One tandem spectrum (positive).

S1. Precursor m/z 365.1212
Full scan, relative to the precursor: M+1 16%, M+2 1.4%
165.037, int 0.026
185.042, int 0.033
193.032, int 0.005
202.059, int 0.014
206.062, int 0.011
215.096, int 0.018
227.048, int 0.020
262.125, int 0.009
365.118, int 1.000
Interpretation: Not annotated. Elutes at 4.0 min. CE 30.

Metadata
Organism: Arabidopsis thaliana
Instrument: Thermo Q Exactive HF hybrid Orbitrap
Method: HILIC amide, positive mode
Material: plant tissue
Data set: Arabidopsis Nit1 knockout metabolomics
